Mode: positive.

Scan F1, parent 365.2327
mz=57.0341 int=339 assignment=C3H5O+
mz=71.0495 int=166 assignment=C4H7O+
mz=71.0860 int=194 assignment=C5H11+
mz=81.0701 int=236 assignment=C6H9+
mz=83.0859 int=175 assignment=C6H11+
mz=93.0701 int=221 assignment=C7H9+
mz=95.0857 int=304 assignment=C7H11+
mz=99.0443 int=173 assignment=C5H7O2+
mz=99.0807 int=312 assignment=C6H11O+
mz=107.0857 int=226 assignment=C8H11+
mz=109.0650 int=169 assignment=C7H9O+
mz=109.1013 int=208 assignment=C8H13+
mz=119.0860 int=178 assignment=C9H11+
mz=125.0964 int=225 assignment=C8H13O+
mz=127.1120 int=220 assignment=C8H15O+
mz=135.0809 int=177 assignment=C9H11O+
mz=147.1171 int=182 assignment=C11H15+
mz=149.0962 int=182 assignment=C10H13O+
mz=155.1071 int=170 assignment=C9H15O2+
mz=177.0915 int=199 assignment=C11H13O2+
mz=329.2014 int=170
mz=365.2314 int=1000 assignment=C21H33O5+ precursor
Interpretation: Tentative composition C21H33O5+. (p = 0.77). Elutes at 3.3 min.

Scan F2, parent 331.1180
mz=71.0859 int=110 assignment=C5H11+
mz=81.0702 int=192 assignment=C6H9+
mz=85.1014 int=119 assignment=C6H13+
mz=93.0701 int=140 assignment=C7H9+
mz=95.0857 int=245 assignment=C7H11+
mz=97.1014 int=136 assignment=C7H13+
mz=99.0806 int=148 assignment=C6H11O+
mz=105.0337 int=134 assignment=C7H5O+
mz=107.0857 int=173 assignment=C8H11+
mz=109.1014 int=116 assignment=C8H13+
mz=113.0963 int=190 assignment=C7H13O+
mz=121.0287 int=349 assignment=C7H5O2+
mz=121.1014 int=154 assignment=C9H13+
mz=125.0964 int=266 assignment=C8H13O+
mz=139.1120 int=111
mz=143.1070 int=238
mz=149.0601 int=1000 assignment=C9H9O2+
mz=165.0550 int=905 assignment=C9H9O3+
mz=171.1020 int=117
mz=189.1125 int=120
mz=277.2162 int=184
mz=295.2262 int=116
Interpretation: Ion C18H19O6+, likely [M+H]+ of C18H18O6; structure open. Likely class: Benzene and substituted derivatives. (p = 0.94). Elutes at 3.3 min.
Ranked candidates for C18H18O6 [M+H]+: O=C(OCCOCCOC(=O)c1ccc(O)cc1)c1ccccc1 (in silico): 15%; O=C(OCCOCCOC(=O)c1ccccc1O)c1ccccc1 (in silico): 3%; none of these: 82%

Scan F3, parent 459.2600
mz=59.0497 int=130 assignment=C3H7O+
mz=67.0547 int=123 assignment=C5H7+
mz=81.0702 int=201 assignment=C6H9+
mz=93.0701 int=190 assignment=C7H9+
mz=95.0857 int=223 assignment=C7H11+
mz=97.1014 int=282 assignment=C7H13+
mz=99.0442 int=193 assignment=C5H7O2+
mz=107.0857 int=308 assignment=C8H11+
mz=109.1014 int=300 assignment=C8H13+
mz=125.0964 int=498 assignment=C8H13O+
mz=133.1014 int=490 assignment=C10H13+
mz=149.0602 int=206 assignment=C9H9O2+
mz=151.1121 int=390 assignment=C10H15O+
mz=189.1126 int=302 assignment=C9H17O4+
mz=227.1284 int=839 assignment=C12H19O4+
mz=245.1384 int=190 assignment=C12H21O5+
mz=253.1438 int=1000 assignment=C14H21O4+
mz=254.1471 int=153
mz=271.1542 int=144 assignment=C14H23O5+
mz=423.2365 int=197 assignment=C23H35O7+ (2 H2O lost)
mz=425.2542 int=243
mz=441.2497 int=182 assignment=C23H37O8+ (H2O lost)
Interpretation: Ion formula C23H39O9+; adduct and structure open. (p = 0.96). Elutes at 3.3 min.

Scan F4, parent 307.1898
mz=57.0705 int=117 assignment=C4H9+
mz=67.0547 int=194 assignment=C5H7+
mz=79.0545 int=111 assignment=C6H7+
mz=85.0651 int=121 assignment=C5H9O+
mz=93.0701 int=135 assignment=C7H9+
mz=97.0650 int=108 assignment=C6H9O+
mz=107.0857 int=198 assignment=C8H11+
mz=109.1014 int=177 assignment=C8H13+
mz=125.0963 int=154 assignment=C8H13O+
mz=135.0806 int=143 assignment=C9H11O+
mz=149.0964 int=97 assignment=C10H13O+
mz=153.0913 int=96 assignment=C9H13O2+
mz=163.0757 int=617 assignment=C10H11O2+
mz=163.1120 int=98 assignment=C11H15O+
mz=171.1020 int=173 assignment=C9H15O3+
mz=191.1070 int=154 assignment=C12H15O2+
mz=205.1228 int=1000 assignment=C13H17O2+
mz=206.1263 int=153
mz=261.1851 int=97 assignment=C17H25O2+ (CH2O2 lost)
mz=289.1799 int=831 assignment=C18H25O3+ (H2O lost)
mz=290.1832 int=193
mz=307.1884 int=217 assignment=C18H27O4+ precursor
Interpretation: Ion formula C18H27O4+; adduct and structure open. (p = 1.00). Elutes at 3.3 min.

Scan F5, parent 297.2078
mz=67.0547 int=461 assignment=C5H7+
mz=71.0860 int=367 assignment=C5H11+
mz=81.0702 int=699 assignment=C6H9+
mz=93.0701 int=292 assignment=C7H9+
mz=95.0857 int=714 assignment=C7H11+
mz=97.1013 int=186 assignment=C7H13+
mz=99.0806 int=365 assignment=C6H11O+
mz=107.0858 int=263 assignment=C8H11+
mz=109.1014 int=405 assignment=C8H13+
mz=121.1014 int=247 assignment=C9H13+
mz=123.0807 int=257 assignment=C8H11O+
mz=123.1170 int=209 assignment=C9H15+
mz=125.0965 int=217 assignment=C8H13O+
mz=135.1171 int=206 assignment=C10H15+
mz=151.1121 int=208 assignment=C10H15O+
mz=163.1120 int=246 assignment=C11H15O+
mz=210.1211 int=252
mz=233.1906 int=186
mz=261.1853 int=242
mz=279.1957 int=1000 assignment=C17H27O3+ (H2O lost)
mz=279.2313 int=238
mz=280.1992 int=219
Interpretation: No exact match. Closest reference: FA 18:3;O ([M+H]+ 295.2268), shifted by +1.9793 (+O -CH2). Formula C17H28O4, [M+H]+. The formula is firmer than the structure. Elutes at 3.3 min.

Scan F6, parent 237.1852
mz=69.0340 int=129 assignment=C4H5O+
mz=71.0496 int=464 assignment=C4H7O+
mz=81.0702 int=282 assignment=C6H9+
mz=93.0701 int=160 assignment=C7H9+
mz=95.0857 int=130 assignment=C7H11+
mz=99.0807 int=161 assignment=C6H11O+
mz=105.0701 int=155 assignment=C8H9+
mz=107.0858 int=233 assignment=C8H11+
mz=109.0650 int=247 assignment=C7H9O+
mz=109.1014 int=193 assignment=C8H13+
mz=119.0857 int=109 assignment=C9H11+
mz=121.1014 int=123 assignment=C9H13+
mz=123.1171 int=168 assignment=C9H15+
mz=125.0964 int=136 assignment=C8H13O+
mz=127.1120 int=771 assignment=C8H15O+
mz=133.1015 int=411 assignment=C10H13+
mz=143.1070 int=150 assignment=C8H15O2+ (C7H10 lost)
mz=145.1015 int=227
mz=151.1121 int=1000 assignment=C10H15O+ (C5H10O lost)
mz=152.1155 int=107
mz=155.1070 int=260 assignment=C9H15O2+ (C6H10 lost)
mz=237.1854 int=166 assignment=C15H25O2+ precursor
Interpretation: Ion formula C15H25O2+; adduct and structure open. (p = 1.00). Elutes at 3.3 min.

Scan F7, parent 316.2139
mz=60.0449 int=461
mz=67.0547 int=132 assignment=C5H7+
mz=71.0860 int=148 assignment=C5H11+
mz=81.0702 int=200 assignment=C6H9+
mz=83.0858 int=88 assignment=C6H11+
mz=93.0701 int=99 assignment=C7H9+
mz=95.0857 int=246 assignment=C7H11+
mz=99.0443 int=201 assignment=C5H7O2+
mz=99.0806 int=136 assignment=C6H11O+
mz=105.0338 int=94 assignment=C7H5O+
mz=109.1014 int=121 assignment=C8H13+
mz=119.0858 int=215 assignment=C9H11+
mz=123.0807 int=395 assignment=C8H11O+
mz=125.0964 int=85 assignment=C8H13O+
mz=137.0964 int=113 assignment=C9H13O+
mz=147.0807 int=144 assignment=C10H11O+
mz=149.0601 int=518 assignment=C9H9O2+
mz=155.1070 int=112 assignment=C9H15O2+
mz=165.0914 int=392 assignment=C10H13O2+
mz=183.1020 int=1000 assignment=C10H15O3+
mz=184.1054 int=103
mz=280.2640 int=127
Interpretation: Ion formula C16H30NO5+; adduct and structure open. (p = 0.97). Elutes at 3.4 min.

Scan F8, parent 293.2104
mz=55.0548 int=341 assignment=C4H7+
mz=67.0547 int=406 assignment=C5H7+
mz=79.0545 int=341 assignment=C6H7+
mz=81.0701 int=450 assignment=C6H9+
mz=83.0858 int=233 assignment=C6H11+
mz=93.0700 int=472 assignment=C7H9+
mz=95.0493 int=625 assignment=C6H7O+
mz=95.0857 int=321 assignment=C7H11+
mz=105.0700 int=317 assignment=C8H9+
mz=107.0493 int=395 assignment=C7H7O+
mz=107.0857 int=559 assignment=C8H11+
mz=109.1014 int=311 assignment=C8H13+
mz=119.0858 int=388 assignment=C9H11+
mz=121.1013 int=271 assignment=C9H13+
mz=125.0963 int=321 assignment=C8H13O+
mz=133.1014 int=324 assignment=C10H13+
mz=147.1171 int=309 assignment=C11H15+
mz=149.0964 int=654 assignment=C10H13O+
mz=151.1121 int=391 assignment=C10H15O+
mz=163.1121 int=296 assignment=C11H15O+
mz=275.2005 int=1000 assignment=C18H27O2+ (H2O lost)
mz=293.2109 int=731 assignment=C18H29O3+ precursor
Interpretation: Ion formula C18H29O3+; adduct and structure open. (p = 1.00). Elutes at 3.4 min.

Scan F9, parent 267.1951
mz=55.0548 int=163 assignment=C4H7+
mz=67.0547 int=203 assignment=C5H7+
mz=69.0703 int=207 assignment=C5H9+
mz=71.0496 int=314 assignment=C4H7O+
mz=71.0859 int=167 assignment=C5H11+
mz=79.0545 int=167 assignment=C6H7+
mz=81.0701 int=413 assignment=C6H9+
mz=82.9896 int=206
mz=93.0701 int=241 assignment=C7H9+
mz=95.0857 int=386 assignment=C7H11+
mz=99.0806 int=238 assignment=C6H11O+
mz=107.0858 int=258 assignment=C8H11+
mz=109.0650 int=262 assignment=C7H9O+
mz=109.1014 int=209 assignment=C8H13+
mz=121.1013 int=221 assignment=C9H13+
mz=123.0805 int=410 assignment=C8H11O+
mz=133.1013 int=172 assignment=C10H13+
mz=135.1170 int=175 assignment=C10H15+
mz=155.0469 int=195
mz=249.1852 int=1000 assignment=C16H25O2+ (H2O lost)
mz=250.1885 int=199
mz=267.1953 int=890 assignment=C16H27O3+ precursor
Interpretation: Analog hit: FA 18:3;O | [M+H]+ | delta -28.0313 | -C2H4. Ion C16H27O3+, neutral C16H26O3. The formula is firmer than the structure. Elutes at 3.4 min.

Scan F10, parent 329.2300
mz=57.0705 int=693 assignment=C4H9+
mz=67.0547 int=529 assignment=C5H7+
mz=71.0860 int=326 assignment=C5H11+
mz=81.0702 int=794 assignment=C6H9+
mz=83.0858 int=417 assignment=C6H11+
mz=93.0701 int=716 assignment=C7H9+
mz=95.0857 int=820 assignment=C7H11+
mz=99.0442 int=626 assignment=C5H7O2+
mz=99.0806 int=364 assignment=C6H11O+
mz=107.0857 int=404 assignment=C8H11+
mz=109.1014 int=742 assignment=C8H13+
mz=111.0442 int=327 assignment=C6H7O2+
mz=121.1014 int=374 assignment=C9H13+
mz=123.1169 int=336 assignment=C9H15+
mz=125.0963 int=570 assignment=C8H13O+
mz=127.1119 int=314 assignment=C8H15O+
mz=135.1170 int=325 assignment=C10H15+
mz=199.0603 int=321
mz=265.2165 int=998 assignment=C17H29O2+ (CH2O2 + H2O lost)
mz=275.2006 int=433 assignment=C18H27O2+ (3 H2O lost)
mz=293.2111 int=1000 assignment=C18H29O3+ (2 H2O lost)
mz=311.2215 int=329 assignment=C18H31O4+ (H2O lost)
Interpretation: Ion C18H33O5+, likely [M+H]+ of C18H32O5; structure open. (p = 0.90). Elutes at 3.4 min.

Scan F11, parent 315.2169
mz=67.0547 int=315 assignment=C5H7+
mz=69.0703 int=212 assignment=C5H9+
mz=71.0859 int=175 assignment=C5H11+
mz=81.0702 int=462 assignment=C6H9+
mz=93.0700 int=279 assignment=C7H9+
mz=95.0857 int=640 assignment=C7H11+
mz=105.0336 int=191 assignment=C7H5O+
mz=107.0857 int=239 assignment=C8H11+
mz=109.1014 int=454 assignment=C8H13+
mz=113.0962 int=180 assignment=C7H13O+
mz=121.1014 int=579 assignment=C9H13+
mz=123.1170 int=176 assignment=C9H15+
mz=125.0963 int=175 assignment=C8H13O+
mz=135.1171 int=225 assignment=C10H15+
mz=139.1120 int=263 assignment=C9H15O+
mz=149.0601 int=1000 assignment=C9H9O2+
mz=155.1070 int=179 assignment=C9H15O2+
mz=233.1904 int=232 assignment=C16H25O+ (CH6O4 lost)
mz=251.2009 int=305 assignment=C16H27O2+ (CH2O2 + H2O lost)
mz=279.1961 int=224 assignment=C17H27O3+ (2 H2O lost)
mz=297.2061 int=306 assignment=C17H29O4+ (H2O lost)
mz=315.2173 int=332 assignment=C17H31O5+ precursor
Interpretation: Ion formula C17H31O5+; adduct and structure open. (p = 0.99). Elutes at 3.4 min.

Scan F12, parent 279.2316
mz=55.0548 int=70 assignment=C4H7+
mz=57.0704 int=1000 assignment=C4H9+
mz=67.0547 int=311 assignment=C5H7+
mz=69.0703 int=146 assignment=C5H9+
mz=79.0545 int=92 assignment=C6H7+
mz=81.0701 int=349 assignment=C6H9+
mz=83.0858 int=133 assignment=C6H11+
mz=93.0700 int=213 assignment=C7H9+
mz=95.0857 int=345 assignment=C7H11+
mz=107.0857 int=183 assignment=C8H11+
mz=109.1014 int=308 assignment=C8H13+
mz=119.0857 int=84 assignment=C9H11+
mz=121.1013 int=229 assignment=C9H13+
mz=123.1170 int=70 assignment=C9H15+
mz=127.1119 int=571 assignment=C8H15O+
mz=135.1170 int=247 assignment=C10H15+
mz=149.1328 int=94 assignment=C11H17+
mz=163.1120 int=81 assignment=C11H15O+
mz=233.2268 int=76 assignment=C17H29+ (CH2O2 lost)
mz=243.2112 int=64 assignment=C18H27+ (2 H2O lost)
mz=261.2215 int=163 assignment=C18H29O+ (H2O lost)
mz=279.2317 int=284 assignment=C18H31O2+ precursor
Interpretation: Ion formula C18H31O2+; adduct and structure open. (p = 1.00). Elutes at 3.4 min.

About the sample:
Organism: Homo sapiens
MS platform: Q Exactive
Run details: method: C18 reverse phase, positive ESI, Q Exactive; time: day 3; material: arm skin swab; extract: ethanol-water (9:1)
